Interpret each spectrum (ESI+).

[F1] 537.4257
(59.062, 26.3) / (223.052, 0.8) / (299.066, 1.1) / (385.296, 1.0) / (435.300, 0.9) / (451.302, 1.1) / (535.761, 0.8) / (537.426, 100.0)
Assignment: Unknown. RT = 251 s

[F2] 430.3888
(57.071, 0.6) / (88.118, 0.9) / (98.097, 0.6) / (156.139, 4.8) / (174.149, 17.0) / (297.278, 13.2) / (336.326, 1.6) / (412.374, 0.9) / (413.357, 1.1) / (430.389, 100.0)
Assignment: C25H52NO4+; most likely C25H51NO4 as [M+H]+. No structure assigned. Class: Fatty Acyls. Confidence 0.97. RT = 261 s.
Structure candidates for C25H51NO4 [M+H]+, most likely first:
  CCCCCCCCCCCCCCCC(=O)OC(C)CN(CC(C)O)CC(C)O (in silico), p=0.17
  other, p=0.83
Peak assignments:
  156.139 C9H18NO+
  174.149 C9H20NO2+
  297.278 C19H37O2+
  336.326 C22H42NO+ loss of C3H10O3
  430.389 C25H52NO4+ precursor

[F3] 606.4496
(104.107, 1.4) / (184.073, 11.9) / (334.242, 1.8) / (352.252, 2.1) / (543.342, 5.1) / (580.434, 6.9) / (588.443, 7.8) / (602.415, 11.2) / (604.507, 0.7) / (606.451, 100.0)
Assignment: Fragments are those of a lysophosphatidylcholine. Mass fits LPC 24:1, C32H64NO7P, as [M+H]+. RT = 261 s.
Peak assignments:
  104.107 C5H14NO+
  184.073 C5H15NO4P+
  580.434 C30H63NO7P+ loss of C2H2
  606.451 C32H65NO7P+ precursor

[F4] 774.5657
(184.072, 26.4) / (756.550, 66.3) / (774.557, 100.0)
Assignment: No confident match or formula. RT = 267 s

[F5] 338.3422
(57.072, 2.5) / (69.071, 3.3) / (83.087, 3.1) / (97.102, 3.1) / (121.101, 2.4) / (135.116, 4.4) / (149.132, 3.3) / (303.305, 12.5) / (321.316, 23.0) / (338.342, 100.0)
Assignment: The ion is C22H44NO+. Confidence 1.00. RT = 271 s.
Peak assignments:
  97.102 C7H13+
  121.101 C9H13+
  135.116 C10H15+
  149.132 C11H17+
  303.305 C22H39+ loss of H2O + NH3
  321.316 C22H41O+ loss of NH3
  338.342 C22H44NO+ precursor

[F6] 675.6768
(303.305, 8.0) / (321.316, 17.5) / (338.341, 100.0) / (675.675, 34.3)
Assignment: The ion is C44H87N2O2+. Class: Fatty Acyls. Confidence 0.98. RT = 272 s.
Peak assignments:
  303.305 C22H39+
  321.316 C22H41O+
  338.341 C22H44NO+
  675.675 C44H87N2O2+ precursor

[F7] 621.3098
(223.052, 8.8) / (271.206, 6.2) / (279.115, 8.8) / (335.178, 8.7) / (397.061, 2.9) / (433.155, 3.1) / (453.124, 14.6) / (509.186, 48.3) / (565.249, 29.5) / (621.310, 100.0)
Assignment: C33H51O7P2+; most likely C33H50O7P2 as [M+H]+. No structure assigned. Class: Benzene and substituted derivatives. Confidence 0.94. RT = 282 s.
Structure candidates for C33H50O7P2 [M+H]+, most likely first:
  CC(C)(C)c1ccc(OP2OCC3(CO2)COP(=O)(Oc2ccc(C(C)(C)C)cc2C(C)(C)C)OC3)c(C(C)(C)C)c1, p=0.30
  CC(C)(C)c1ccc(OP2(=O)OCC3(CO2)COP(=O)(c2ccc(C(C)(C)C)cc2C(C)(C)C)OC3)c(C(C)(C)C)c1 (in silico), p=0.04
  other, p=0.66
Peak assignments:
  223.052 C11H12O3P+
  271.206 C19H27O+
  397.061 C17H19O7P2+
  433.155 C19H31O7P2+
  453.124 C21H27O7P2+
  509.186 C25H35O7P2+
  565.249 C29H43O7P2+ loss of C4H8
  621.310 C33H51O7P2+ precursor

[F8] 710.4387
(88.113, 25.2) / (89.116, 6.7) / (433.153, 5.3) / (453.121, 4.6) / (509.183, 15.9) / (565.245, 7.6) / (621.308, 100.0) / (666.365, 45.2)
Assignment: Unknown. RT = 285 s

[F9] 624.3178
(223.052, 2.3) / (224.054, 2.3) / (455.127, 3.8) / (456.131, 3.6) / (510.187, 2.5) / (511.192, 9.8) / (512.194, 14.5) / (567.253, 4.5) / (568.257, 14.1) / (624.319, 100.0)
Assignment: Not annotated. RT = 289 s

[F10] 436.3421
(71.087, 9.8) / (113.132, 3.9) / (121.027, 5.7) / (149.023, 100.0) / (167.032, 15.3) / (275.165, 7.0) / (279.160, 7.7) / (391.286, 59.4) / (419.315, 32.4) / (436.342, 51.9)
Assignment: C26H46NO4+; most likely C26H42O4 as [M+NH4]+. No structure assigned. Confidence 0.93. RT = 297 s.
Peak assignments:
  71.087 C5H11+
  149.023 C8H5O3+
  279.160 C16H23O4+
  391.286 C24H39O4+ loss of C2H7N
  419.315 C26H43O4+ loss of NH3
  436.342 C26H46NO4+ precursor

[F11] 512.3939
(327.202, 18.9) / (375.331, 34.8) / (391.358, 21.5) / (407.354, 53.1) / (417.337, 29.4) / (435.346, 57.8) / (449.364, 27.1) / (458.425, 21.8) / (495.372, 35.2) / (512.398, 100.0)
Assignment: The ion is C29H54NO6+. Confidence 0.97. RT = 298 s.
Peak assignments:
  391.358 C26H47O2+
  407.354 C26H47O3+
  417.337 C27H45O3+ loss of C2H9NO3
  435.346 C27H47O4+ loss of C2H7NO2
  449.364 C28H49O4+ loss of CH5NO2
  495.372 C29H51O6+ loss of NH3
  512.398 C29H54NO6+ precursor

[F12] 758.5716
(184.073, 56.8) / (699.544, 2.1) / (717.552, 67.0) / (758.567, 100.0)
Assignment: Level 3: PC 34:2 | C42H80NO8P | [M+H]+. RT = 306 s.
Peak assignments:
  184.073 C5H15NO4P+
  758.567 C42H81NO8P+ precursor

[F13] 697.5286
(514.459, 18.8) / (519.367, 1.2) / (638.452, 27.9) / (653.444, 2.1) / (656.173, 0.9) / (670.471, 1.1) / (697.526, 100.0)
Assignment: [M+Na]+ of SM 32:1;O2, C37H75N2O6P. Confidence 0.95. RT = 311 s.
Peak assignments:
  638.452 C34H66NNaO6P+ loss of C3H9N
  697.526 C37H75N2NaO6P+ precursor

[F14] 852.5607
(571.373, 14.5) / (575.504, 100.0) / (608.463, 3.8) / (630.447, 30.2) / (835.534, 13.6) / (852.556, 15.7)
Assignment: Lipid: PI 34:2 (C43H79O13P, [M+NH4]+). Sum composition; the individual chains are not resolved. RT = 314 s.
Peak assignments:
  575.504 C37H67O4+
  835.534 C43H80O13P+ loss of NH3
  852.556 C43H83NO13P+ precursor

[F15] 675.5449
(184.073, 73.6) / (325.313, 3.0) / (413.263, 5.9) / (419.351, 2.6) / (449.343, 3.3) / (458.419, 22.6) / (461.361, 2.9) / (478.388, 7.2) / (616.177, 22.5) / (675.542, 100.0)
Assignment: Fragments are those of a sphingomyelin. Mass fits SM 32:1;O2, C37H75N2O6P, as [M+H]+. Only the total of carbons and double bonds is known. RT = 318 s.
Peak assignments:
  184.073 C5H15NO4P+
  675.542 C37H76N2O6P+ precursor

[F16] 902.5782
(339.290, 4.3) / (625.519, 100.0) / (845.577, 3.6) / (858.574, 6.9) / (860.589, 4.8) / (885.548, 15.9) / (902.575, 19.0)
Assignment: Fragments are those of a phosphatidylinositol. Mass fits PI 38:5, C47H81O13P, as [M+NH4]+. Only the total of carbons and double bonds is known. RT = 319 s.
Peak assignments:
  339.290 C21H39O3+
  885.548 C47H82O13P+ loss of NH3
  902.575 C47H85NO13P+ precursor

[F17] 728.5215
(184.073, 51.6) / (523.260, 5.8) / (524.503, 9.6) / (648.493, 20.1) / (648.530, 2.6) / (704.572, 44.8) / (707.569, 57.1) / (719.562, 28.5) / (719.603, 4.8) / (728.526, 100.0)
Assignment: Level 3: PC 32:3 | C40H74NO8P | [M+H]+. RT = 320 s.
Peak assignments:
  184.073 C5H15NO4P+
  524.503 C33H66NO3+
  648.493 C35H71NO7P+ loss of C5H4O
  728.526 C40H75NO8P+ precursor

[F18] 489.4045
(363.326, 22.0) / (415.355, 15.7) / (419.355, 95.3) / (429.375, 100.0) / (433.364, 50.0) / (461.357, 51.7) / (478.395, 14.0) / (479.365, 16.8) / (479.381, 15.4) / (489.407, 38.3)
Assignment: Unknown. RT = 331 s

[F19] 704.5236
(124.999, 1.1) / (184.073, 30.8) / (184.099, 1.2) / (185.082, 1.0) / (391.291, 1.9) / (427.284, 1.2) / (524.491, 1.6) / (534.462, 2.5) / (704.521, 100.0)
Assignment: phosphatidylcholine; PC 30:1; C38H74NO8P; [M+H]+. RT = 334 s.
Peak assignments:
  184.073 C5H15NO4P+
  427.284 C20H44O7P+
  534.462 C30H65NO4P+
  704.521 C38H75NO8P+ precursor

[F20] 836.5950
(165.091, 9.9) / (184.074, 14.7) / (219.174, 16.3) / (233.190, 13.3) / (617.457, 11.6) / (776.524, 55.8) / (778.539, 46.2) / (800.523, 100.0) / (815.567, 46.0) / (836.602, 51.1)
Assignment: Unknown. RT = 334 s

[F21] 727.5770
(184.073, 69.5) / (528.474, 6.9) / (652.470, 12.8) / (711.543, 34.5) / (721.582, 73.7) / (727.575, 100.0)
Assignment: Fragments are those of a sphingomyelin. Mass fits SM 36:3;O2, C41H79N2O6P, as [M+H]+. RT = 336 s.
Peak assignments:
  184.073 C5H15NO4P+
  711.543 C40H76N2O6P+ loss of CH4
  727.575 C41H80N2O6P+ precursor

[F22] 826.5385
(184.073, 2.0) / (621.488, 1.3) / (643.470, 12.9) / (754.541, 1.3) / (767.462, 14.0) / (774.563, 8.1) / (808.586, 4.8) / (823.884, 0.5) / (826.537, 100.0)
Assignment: C46H78NNaO8P+; most likely C46H78NO8P as [M+Na]+. No structure assigned. Class: Glycerophospholipids. Confidence 0.96. RT = 337 s.
Peak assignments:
  767.462 C43H69NaO8P+ loss of C3H9N
  826.537 C46H78NNaO8P+ precursor

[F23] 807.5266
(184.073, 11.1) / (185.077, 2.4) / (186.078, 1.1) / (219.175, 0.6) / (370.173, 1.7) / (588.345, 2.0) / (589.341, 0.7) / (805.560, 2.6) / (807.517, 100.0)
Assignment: Unknown. RT = 342 s

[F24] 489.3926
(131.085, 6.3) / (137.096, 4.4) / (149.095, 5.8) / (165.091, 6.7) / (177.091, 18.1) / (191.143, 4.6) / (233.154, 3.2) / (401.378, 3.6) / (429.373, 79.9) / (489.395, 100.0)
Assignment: The ion is C31H53O4+. Confidence 0.98. RT = 344 s.
Peak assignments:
  131.085 C10H11+
  137.096 C9H13O+
  149.095 C10H13O+
  165.091 C10H13O2+
  177.091 C11H13O2+
  191.143 C13H19O+
  401.378 C28H49O+ loss of C3H4O3
  429.373 C29H49O2+ loss of C2H4O2
  489.395 C31H53O4+ precursor

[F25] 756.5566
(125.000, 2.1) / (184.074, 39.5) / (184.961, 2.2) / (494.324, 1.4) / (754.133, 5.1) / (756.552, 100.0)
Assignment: Level 3: PC 34:3 | C42H78NO8P | [M+H]+. RT = 347 s.
Peak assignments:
  125.000 C2H6O4P+
  184.074 C5H15NO4P+
  756.552 C42H79NO8P+ precursor

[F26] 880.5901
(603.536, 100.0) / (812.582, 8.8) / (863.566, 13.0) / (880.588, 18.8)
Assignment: Fragments are those of a phosphatidylinositol. Mass fits PI 36:2, C45H83O13P, as [M+NH4]+. RT = 355 s.
Peak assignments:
  603.536 C39H71O4+
  863.566 C45H84O13P+ loss of NH3
  880.588 C45H87NO13P+ precursor

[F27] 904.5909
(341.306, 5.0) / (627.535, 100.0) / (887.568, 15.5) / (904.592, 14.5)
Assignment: C47H87NO13P+; most likely C47H83O13P as [M+NH4]+. No structure assigned. Class: Glycerophospholipids. Confidence 0.99. RT = 356 s.
Peak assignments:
  341.306 C21H41O3+
  627.535 C41H71O4+
  887.568 C47H84O13P+ loss of NH3
  904.592 C47H87NO13P+ precursor

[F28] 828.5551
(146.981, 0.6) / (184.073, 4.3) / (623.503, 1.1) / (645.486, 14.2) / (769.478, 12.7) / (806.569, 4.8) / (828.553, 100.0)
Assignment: C46H80NNaO8P+; most likely C46H80NO8P as [M+Na]+. No structure assigned. Confidence 0.91. RT = 358 s.
Peak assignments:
  769.478 C43H71NaO8P+ loss of C3H9N
  828.553 C46H80NNaO8P+ precursor

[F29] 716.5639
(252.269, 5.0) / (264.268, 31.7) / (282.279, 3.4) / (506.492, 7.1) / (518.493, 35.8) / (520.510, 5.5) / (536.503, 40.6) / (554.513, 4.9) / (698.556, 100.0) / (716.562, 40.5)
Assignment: C40H78NO9+; most likely C40H77NO9 as [M+H]+. No structure assigned. Class: Sphingolipids. Confidence 0.99. RT = 359 s.
Peak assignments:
  252.269 C17H34N+
  264.268 C18H34N+
  506.492 C33H64NO2+
  518.493 C34H64NO2+
  520.510 C34H66NO2+
  536.503 C34H66NO3+
  554.513 C34H68NO4+
  698.556 C40H76NO8+ loss of H2O
  716.562 C40H78NO9+ precursor

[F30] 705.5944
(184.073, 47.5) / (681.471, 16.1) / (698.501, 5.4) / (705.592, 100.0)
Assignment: Lipid: SM 34:0;O2 (C39H81N2O6P, [M+H]+). RT = 369 s.
Peak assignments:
  184.073 C5H15NO4P+
  705.592 C39H82N2O6P+ precursor

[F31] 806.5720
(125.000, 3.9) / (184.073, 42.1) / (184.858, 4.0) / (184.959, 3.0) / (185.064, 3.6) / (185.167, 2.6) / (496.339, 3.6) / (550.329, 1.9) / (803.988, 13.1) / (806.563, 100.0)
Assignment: Fragments are those of a phosphatidylcholine. Mass fits PC 38:6, C46H80NO8P, as [M+H]+. Sum composition; the individual chains are not resolved. RT = 370 s.
Peak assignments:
  125.000 C2H6O4P+
  184.073 C5H15NO4P+
  550.329 C30H49NO6P+
  806.563 C46H81NO8P+ precursor

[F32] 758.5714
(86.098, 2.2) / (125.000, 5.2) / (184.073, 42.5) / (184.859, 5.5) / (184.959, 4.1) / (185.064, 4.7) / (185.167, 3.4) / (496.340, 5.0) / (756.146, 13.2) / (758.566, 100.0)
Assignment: Lipid: PC 34:2 (C42H80NO8P, [M+H]+). RT = 376 s.
Peak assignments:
  125.000 C2H6O4P+
  184.073 C5H15NO4P+
  496.340 C24H51NO7P+
  758.566 C42H81NO8P+ precursor

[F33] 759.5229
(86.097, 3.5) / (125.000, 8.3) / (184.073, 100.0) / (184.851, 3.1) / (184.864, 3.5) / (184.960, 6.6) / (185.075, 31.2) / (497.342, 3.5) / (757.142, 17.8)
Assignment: Unknown. RT = 376 s

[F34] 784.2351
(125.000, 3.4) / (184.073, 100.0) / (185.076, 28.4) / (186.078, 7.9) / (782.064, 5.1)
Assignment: Unassigned. RT = 377 s

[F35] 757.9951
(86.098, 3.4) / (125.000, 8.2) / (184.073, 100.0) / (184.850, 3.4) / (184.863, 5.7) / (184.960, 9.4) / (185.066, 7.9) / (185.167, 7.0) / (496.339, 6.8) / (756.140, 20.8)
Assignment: No annotation. RT = 383 s

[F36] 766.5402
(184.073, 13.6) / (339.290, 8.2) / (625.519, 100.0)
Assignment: The ion is C43H77NO8P+. Confidence 1.00. RT = 392 s.
Peak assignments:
  184.073 C5H15NO4P+
  339.290 C21H39O3+
  625.519 C41H69O4+

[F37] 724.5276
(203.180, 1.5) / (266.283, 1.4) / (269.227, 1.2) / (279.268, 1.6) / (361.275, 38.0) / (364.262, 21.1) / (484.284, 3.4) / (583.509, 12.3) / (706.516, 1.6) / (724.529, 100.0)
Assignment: The ion is C41H75NO7P+. Class: Glycerophospholipids. Confidence 1.00. RT = 402 s.
Peak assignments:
  279.268 C19H35O+
  361.275 C23H37O3+
  484.284 C25H43NO6P+
  583.509 C39H67O3+
  706.516 C41H73NO6P+ loss of H2O
  724.529 C41H75NO7P+ precursor

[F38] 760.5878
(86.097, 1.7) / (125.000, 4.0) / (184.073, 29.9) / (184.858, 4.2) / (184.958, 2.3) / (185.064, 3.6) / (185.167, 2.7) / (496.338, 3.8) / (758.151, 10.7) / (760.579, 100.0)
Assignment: [M+H]+ of PC 34:1, C42H82NO8P (rule-based lipid annotation). Sum composition; the individual chains are not resolved. RT = 403 s.
Peak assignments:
  86.097 C5H12N+
  125.000 C2H6O4P+
  184.073 C5H15NO4P+
  496.338 C24H51NO7P+
  760.579 C42H83NO8P+ precursor

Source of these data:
Organism or sample type: Mus musculus
Sample metadata: treatment: maternal Western diet plus BPA; time: 10 months; material: plasma
Study: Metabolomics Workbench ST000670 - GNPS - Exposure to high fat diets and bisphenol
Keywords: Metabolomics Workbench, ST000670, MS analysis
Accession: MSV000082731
